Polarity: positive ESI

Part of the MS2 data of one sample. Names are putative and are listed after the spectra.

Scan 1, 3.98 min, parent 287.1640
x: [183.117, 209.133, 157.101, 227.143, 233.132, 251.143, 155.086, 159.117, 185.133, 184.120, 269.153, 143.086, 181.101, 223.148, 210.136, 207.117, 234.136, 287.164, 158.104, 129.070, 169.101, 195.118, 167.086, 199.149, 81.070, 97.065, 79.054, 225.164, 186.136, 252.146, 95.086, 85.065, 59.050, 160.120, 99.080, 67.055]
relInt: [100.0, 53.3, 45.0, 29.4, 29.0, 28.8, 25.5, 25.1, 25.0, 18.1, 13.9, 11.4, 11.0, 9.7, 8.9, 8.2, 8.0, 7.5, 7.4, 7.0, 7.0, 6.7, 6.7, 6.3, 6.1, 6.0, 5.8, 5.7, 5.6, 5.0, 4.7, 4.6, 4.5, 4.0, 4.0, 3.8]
ion: ["C14H15+", "C16H17+ loss of C2H6O3", "C12H13+", "C16H19O+ loss of C2H4O2", "C18H17+ loss of 3 H2O", "C18H19O+ loss of 2 H2O", "C12H11+", "C12H15+", "C14H17+", null, "C18H21O2+ loss of H2O", "C11H11+", "C14H13+", "C17H19+ loss of CH2O2 + H2O", null, "C16H15+ loss of C2H8O3", null, "C18H23O3+ (precursor)", null, "C10H9+", "C13H13+", "C15H15+ loss of C3H8O3", "C13H11+", "C15H19+ loss of C3H4O3", "C6H9+", "C6H9O+", "C6H7+", "C17H21+ loss of CH2O3", null, null, "C7H11+", "C5H9O+", "C3H7O+", null, null, null]
Scan 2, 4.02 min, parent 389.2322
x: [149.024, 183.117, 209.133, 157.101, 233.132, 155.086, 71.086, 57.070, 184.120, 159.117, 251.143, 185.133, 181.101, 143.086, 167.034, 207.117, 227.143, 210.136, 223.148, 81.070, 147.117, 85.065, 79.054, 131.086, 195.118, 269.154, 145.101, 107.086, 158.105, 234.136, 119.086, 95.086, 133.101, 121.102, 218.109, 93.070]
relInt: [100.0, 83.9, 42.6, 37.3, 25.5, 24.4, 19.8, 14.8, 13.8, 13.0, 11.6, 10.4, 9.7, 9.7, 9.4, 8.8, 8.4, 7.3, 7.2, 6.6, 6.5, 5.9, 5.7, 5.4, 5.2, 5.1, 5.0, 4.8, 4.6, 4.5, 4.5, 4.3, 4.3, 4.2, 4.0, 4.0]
ion: ["C8H5O3+", "C14H15+", "C16H17+", "C12H13+", null, "C12H11+", "C5H11+", null, null, "C12H15+", null, "C14H17+", "C14H13+", "C11H11+", "C8H7O4+", "C16H15+", "C16H19O+", null, "C17H19+", "C6H9+", null, "C5H9O+", "C6H7+", "C10H11+", "C15H15+", "C18H21O2+", "C11H13+", null, null, null, "C9H11+", null, null, null, null, "C7H9+"]
Scan 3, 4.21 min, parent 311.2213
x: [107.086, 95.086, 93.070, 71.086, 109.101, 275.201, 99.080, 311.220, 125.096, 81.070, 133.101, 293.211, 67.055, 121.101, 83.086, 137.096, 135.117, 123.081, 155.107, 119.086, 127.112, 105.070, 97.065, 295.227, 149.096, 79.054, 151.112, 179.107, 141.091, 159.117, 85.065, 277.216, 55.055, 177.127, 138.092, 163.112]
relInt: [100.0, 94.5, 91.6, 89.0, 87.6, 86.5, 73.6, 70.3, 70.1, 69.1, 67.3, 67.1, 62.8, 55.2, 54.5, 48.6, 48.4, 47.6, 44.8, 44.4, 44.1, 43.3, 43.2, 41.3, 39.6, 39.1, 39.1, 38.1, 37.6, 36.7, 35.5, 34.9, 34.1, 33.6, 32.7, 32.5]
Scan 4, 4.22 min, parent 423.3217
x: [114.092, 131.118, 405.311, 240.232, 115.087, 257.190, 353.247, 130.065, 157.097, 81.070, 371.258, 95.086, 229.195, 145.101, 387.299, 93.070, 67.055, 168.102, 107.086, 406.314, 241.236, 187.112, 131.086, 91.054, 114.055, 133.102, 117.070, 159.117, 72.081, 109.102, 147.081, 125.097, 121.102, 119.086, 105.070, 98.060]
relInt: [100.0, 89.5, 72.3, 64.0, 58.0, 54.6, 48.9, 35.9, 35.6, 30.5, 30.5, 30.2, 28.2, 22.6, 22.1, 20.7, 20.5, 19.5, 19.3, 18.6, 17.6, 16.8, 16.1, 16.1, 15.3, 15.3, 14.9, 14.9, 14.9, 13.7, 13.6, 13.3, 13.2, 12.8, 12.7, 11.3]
ion: ["C6H12NO+", "C6H15N2O+", "C24H41N2O3+ loss of H2O", "C15H30NO+", "C5H11N2O+", null, null, "C9H8N+", "C7H13N2O2+", "C6H9+", null, "C7H11+", "C17H25+", "C11H13+", null, "C7H9+", "C5H7+", "C9H14NO2+", "C8H11+", null, null, "C13H15O+", "C10H11+", "C7H7+", "C5H8NO2+", "C10H13+", "C9H9+", "C12H15+", "C4H10N+", "C8H13+", "C10H11O+", "C8H13O+", "C9H13+", "C9H11+", "C8H9+", "C5H8NO+"]
Scan 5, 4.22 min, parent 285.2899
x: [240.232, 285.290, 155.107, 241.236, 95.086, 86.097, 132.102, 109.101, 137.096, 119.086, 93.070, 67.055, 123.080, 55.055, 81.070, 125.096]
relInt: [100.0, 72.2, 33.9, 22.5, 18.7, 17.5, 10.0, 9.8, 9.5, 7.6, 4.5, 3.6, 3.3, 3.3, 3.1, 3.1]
ion: ["C15H30NO+ loss of C2H7N", "C17H37N2O+ (precursor)", null, null, "C7H11+", "C5H12N+", null, "C8H13+", "C9H13O+", "C9H11+", "C7H9+", null, null, null, null, null]

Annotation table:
1 (287.1640): Ion formula C18H23O3+; adduct and structure open.
2 (389.2322): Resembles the [M+H]+ spectrum of Mevastatin (CCC(C)C(=O)OC1CCC=C2C=CC(C)C(CCC3CC(O)CC(=O)O3)C21, m/z 391.2479); the precursor differs by -H2. Ion C23H33O5+, neutral C23H32O5. Treat the relationship as a lead only.
3 (311.2213): Not annotated.
4 (423.3217): Ion C24H43N2O4+, likely [M+H]+ of C24H42N2O4; structure open. Confidence 0.85.
5 (285.2899): Ion C17H37N2O+, likely [M+H]+ of C17H36N2O; structure open.
